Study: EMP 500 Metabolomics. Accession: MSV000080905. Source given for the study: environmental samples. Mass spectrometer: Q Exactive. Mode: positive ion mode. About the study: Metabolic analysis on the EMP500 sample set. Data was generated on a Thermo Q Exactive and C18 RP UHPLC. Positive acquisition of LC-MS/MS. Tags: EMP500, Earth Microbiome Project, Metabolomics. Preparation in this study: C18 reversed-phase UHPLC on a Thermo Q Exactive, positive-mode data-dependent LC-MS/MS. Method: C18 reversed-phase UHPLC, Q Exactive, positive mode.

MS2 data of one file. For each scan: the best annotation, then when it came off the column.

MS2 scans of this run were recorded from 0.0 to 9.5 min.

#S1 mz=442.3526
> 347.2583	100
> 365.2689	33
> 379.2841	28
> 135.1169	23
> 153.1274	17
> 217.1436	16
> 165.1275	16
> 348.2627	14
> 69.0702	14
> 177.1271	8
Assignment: Likely formula C25H44O5 ([M+NH4]+, ion C25H48NO5+). RT = 4.5 min

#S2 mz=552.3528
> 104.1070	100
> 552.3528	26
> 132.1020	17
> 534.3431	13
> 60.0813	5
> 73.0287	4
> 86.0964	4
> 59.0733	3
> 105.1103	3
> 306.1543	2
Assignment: Ion C30H50NO8+; neutral C30H49NO8, RDBE 7; structure open. RT = 3.5 min

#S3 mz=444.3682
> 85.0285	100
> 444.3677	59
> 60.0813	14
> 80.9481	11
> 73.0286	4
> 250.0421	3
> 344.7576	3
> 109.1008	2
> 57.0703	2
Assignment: Fragments are those of a acylcarnitine. Mass fits CAR 18:0;O, C25H49NO5, as [M+H]+. Only the carbons, unsaturation and extra oxygens of the chain are known. RT = 4.0 min

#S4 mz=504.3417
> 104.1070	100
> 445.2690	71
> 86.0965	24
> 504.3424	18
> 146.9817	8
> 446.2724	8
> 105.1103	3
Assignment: The ion is C24H52NNaO6P+. Class: Glycerophospholipids. RT = 4.4 min

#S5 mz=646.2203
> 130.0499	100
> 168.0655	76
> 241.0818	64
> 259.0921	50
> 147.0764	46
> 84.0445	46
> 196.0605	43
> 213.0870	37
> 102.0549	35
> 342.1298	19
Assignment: Likely formula C25H35N5O15 ([M+H]+, ion C25H36N5O15+). Class: Carboxylic acids and derivatives. RT = 0.4 min

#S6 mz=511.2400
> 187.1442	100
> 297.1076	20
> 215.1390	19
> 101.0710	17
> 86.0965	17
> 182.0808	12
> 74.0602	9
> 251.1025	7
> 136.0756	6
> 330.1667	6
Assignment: Likely formula C23H34N4O9 ([M+H]+, ion C23H35N4O9+). Class: Polypeptides. RT = 1.7 min

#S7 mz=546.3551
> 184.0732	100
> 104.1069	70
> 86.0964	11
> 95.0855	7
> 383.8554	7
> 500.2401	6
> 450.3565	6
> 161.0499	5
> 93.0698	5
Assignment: Lipid: LPC 20:3 (C28H52NO7P, [M+H]+). The chain is known only by its carbons and double bonds. RT = 4.4 min

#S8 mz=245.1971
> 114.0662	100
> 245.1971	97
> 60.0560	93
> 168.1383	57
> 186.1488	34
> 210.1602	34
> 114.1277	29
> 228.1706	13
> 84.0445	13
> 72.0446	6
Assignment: Likely formula C11H24N4O2 ([M+H]+, ion C11H25N4O2+). Class: Carboxylic acids and derivatives. RT = 1.9 min

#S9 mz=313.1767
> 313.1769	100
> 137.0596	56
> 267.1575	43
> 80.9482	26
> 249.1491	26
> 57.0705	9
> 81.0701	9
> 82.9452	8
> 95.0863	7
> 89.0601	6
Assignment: The ion is C18H26NaO3+. Another ion of the same compound would help confirm this. RT = 4.2 min

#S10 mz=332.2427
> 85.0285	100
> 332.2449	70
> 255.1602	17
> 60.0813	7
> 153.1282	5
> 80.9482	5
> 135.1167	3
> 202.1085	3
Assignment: [M+H]+ of CAR 10:0;O, C17H33NO5 (rule-based lipid annotation). RT = 2.2 min

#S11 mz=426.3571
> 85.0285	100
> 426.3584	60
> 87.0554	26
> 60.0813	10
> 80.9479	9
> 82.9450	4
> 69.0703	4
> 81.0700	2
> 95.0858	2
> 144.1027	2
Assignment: Fragments are those of a acylcarnitine. Mass fits CAR 18:1, C25H47NO4, as [M+H]+. Double-bond position and branching are not determined. RT = 4.7 min

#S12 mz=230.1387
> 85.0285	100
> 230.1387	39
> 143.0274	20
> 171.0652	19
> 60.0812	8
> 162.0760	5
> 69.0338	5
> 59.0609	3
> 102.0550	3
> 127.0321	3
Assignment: Fragments are those of a acylcarnitine. Mass fits CAR 4:1, C11H19NO4, as [M+H]+. Double-bond position and branching are not determined. RT = 0.5 min

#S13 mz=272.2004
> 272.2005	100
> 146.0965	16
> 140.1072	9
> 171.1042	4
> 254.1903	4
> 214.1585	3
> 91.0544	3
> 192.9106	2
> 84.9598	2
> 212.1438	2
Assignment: Tentative composition C18H26NO+. RT = 2.5 min

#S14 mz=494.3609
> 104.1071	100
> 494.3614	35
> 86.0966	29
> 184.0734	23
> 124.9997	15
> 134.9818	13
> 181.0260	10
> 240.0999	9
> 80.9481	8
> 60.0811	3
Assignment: [M+H]+ of LPC O-17:1, C25H52NO6P. RT = 4.6 min

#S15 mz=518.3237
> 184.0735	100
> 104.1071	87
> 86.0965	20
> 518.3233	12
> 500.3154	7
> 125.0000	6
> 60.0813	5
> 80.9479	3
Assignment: Lipid: LPC 18:3 (C26H48NO7P, [M+H]+). The chain is known only by its carbons and double bonds. RT = 4.0 min

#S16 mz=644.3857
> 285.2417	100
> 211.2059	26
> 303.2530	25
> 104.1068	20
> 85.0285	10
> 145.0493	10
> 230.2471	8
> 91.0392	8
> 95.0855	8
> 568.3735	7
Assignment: The ion is C29H58NO14+. Class: Glycerolipids. RT = 3.8 min

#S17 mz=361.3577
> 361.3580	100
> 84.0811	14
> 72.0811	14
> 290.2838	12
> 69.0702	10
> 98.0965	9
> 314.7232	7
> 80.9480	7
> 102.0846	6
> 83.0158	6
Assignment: The ion is C24H45N2+. RT = 3.0 min

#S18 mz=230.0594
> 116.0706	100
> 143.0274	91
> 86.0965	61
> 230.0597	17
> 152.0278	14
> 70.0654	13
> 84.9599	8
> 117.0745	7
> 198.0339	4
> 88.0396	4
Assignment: Tentative composition C8H12N3O3S+. RT = 0.8 min

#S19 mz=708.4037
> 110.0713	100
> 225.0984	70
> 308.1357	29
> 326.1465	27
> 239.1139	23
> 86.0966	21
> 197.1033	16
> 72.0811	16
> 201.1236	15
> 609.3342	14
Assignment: Likely formula C32H53N9O9 ([M+H]+, ion C32H54N9O9+). RT = 2.4 min

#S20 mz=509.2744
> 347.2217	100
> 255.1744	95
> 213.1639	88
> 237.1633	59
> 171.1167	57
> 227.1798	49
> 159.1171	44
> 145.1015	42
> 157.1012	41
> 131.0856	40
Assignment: The ion is C27H41O9+. RT = 3.2 min

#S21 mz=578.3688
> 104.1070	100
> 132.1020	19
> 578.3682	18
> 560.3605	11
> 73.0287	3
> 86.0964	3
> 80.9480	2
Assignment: Tentative composition C32H52NO8+. RT = 3.8 min

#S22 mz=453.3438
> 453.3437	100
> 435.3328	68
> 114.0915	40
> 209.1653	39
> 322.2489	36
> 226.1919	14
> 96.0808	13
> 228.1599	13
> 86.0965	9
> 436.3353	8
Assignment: The ion is C24H45N4O4+. Class: Lactams. RT = 2.1 min

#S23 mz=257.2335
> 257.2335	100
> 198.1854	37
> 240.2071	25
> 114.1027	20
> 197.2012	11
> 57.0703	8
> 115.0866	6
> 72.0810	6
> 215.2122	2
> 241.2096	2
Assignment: Level 3: related to the [M+H]+ ion of a known compound, CCCCC(=O)NCCCCN=C(N)N, with +C3H6 (+42.0470 Da). That gives C13H28N4O ([M+H]+). RT = 2.4 min

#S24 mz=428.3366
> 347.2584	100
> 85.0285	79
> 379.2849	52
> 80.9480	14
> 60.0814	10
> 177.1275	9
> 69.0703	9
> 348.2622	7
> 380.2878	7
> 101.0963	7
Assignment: Level 3: CAR 17:1;O | C24H45NO5 | [M+H]+. The places of the oxygens and of any double bond are not determined. RT = 5.1 min

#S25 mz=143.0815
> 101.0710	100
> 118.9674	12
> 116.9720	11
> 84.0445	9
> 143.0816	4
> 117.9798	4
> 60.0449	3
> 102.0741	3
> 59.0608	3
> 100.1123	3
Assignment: Likely formula C6H10N2O2 ([M+H]+, ion C6H11N2O2+). RT = 6.9 min.
Possible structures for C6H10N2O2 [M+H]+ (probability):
- N-[(Z)-2-acetamidoethenyl]acetamide, CC(=O)NC=CNC(C)=O 22%
- CC(=O)N=C(C)NC(C)=O (in silico) 9%
- none of these 69%

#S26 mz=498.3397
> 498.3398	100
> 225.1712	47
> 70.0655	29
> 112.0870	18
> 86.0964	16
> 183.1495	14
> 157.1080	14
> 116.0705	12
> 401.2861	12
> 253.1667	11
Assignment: Likely formula C23H43N7O5 ([M+H]+, ion C23H44N7O5+). Class: Polypeptides. RT = 1.8 min

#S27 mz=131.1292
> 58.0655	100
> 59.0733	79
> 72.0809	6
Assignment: Likely formula C5H14N4 ([M+H]+, ion C5H15N4+). Class: Organonitrogen compounds. RT = 0.2 min.
Possible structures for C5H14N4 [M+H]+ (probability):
- Agmatine, N=C(N)NCCCCN 14%
- none of these 86%

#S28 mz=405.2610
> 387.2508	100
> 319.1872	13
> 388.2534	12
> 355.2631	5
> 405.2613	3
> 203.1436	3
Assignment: Likely formula C22H38O5 ([M+Na]+, ion C22H38NaO5+). Class: Fatty Acyls. RT = 4.5 min.
Possible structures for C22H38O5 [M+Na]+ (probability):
- misoprostol, CCCCC(C)(O)CC=CC1C(O)CC(=O)C1CCCCCCC(=O)OC 30%
- CCC1CC1CC(O)CCC1C(O)CC(=O)C1CCCCCC(C)C(=O)O 5%
- 16,16-dimethyl Prostaglandin E1, CCCCC(C)(C)C(O)C=CC1C(O)CC(=O)C1CCCCCCC(=O)O 4%
- CCCCC(C)(O)CC=CC1C(O)CC(=O)C1CCCCCCC(=O)CO 3%
- none of these 58%

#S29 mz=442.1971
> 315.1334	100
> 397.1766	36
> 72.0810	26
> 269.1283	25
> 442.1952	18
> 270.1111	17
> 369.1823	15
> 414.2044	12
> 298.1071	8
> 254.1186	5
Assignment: Likely formula C23H27N3O6 ([M+H]+, ion C23H28N3O6+). Class: Carboxylic acids and derivatives. RT = 1.5 min.
Possible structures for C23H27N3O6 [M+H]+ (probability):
- CC(C)C1NC(=O)C(N)Cc2ccc(O)c(c2)Oc2ccc(cc2)CC(C(=O)O)NC1=O (in silico) 17%
- CCCC1NC(=O)C(N)Cc2ccc(O)c(c2)Oc2ccc(cc2)CC(C(=O)O)NC1=O (in silico) 3%
- none of these 80%

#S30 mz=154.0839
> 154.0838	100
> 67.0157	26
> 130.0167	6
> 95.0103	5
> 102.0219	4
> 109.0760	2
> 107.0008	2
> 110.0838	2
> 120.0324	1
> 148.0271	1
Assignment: Likely formula C6H13NO2 ([M+Na]+, ion C6H13NNaO2+). RT = 0.2 min

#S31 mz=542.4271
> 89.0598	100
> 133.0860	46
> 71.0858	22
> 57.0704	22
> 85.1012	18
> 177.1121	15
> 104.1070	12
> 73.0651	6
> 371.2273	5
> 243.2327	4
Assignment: The ion is C27H60NO9+. Class: Organooxygen compounds. RT = 4.6 min

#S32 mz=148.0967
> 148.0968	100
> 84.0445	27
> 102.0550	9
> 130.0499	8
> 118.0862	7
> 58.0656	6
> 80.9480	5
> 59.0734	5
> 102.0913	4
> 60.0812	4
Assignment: The ion is C6H14NO3+. RT = 0.3 min

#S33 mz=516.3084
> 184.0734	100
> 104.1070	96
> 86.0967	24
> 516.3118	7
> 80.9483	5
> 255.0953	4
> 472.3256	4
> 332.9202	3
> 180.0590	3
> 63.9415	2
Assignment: LPC 18:4, C26H46NO7P, [M+H]+; lysophosphatidylcholine by its class-specific fragments. The chain is known only by its carbons and double bonds. RT = 3.8 min

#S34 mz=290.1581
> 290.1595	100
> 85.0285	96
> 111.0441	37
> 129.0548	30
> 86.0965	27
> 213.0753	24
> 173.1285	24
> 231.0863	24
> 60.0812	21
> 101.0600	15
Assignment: [M+H]+ of CAR 6:1;O2, C13H23NO6 (rule-based lipid annotation). RT = 0.5 min
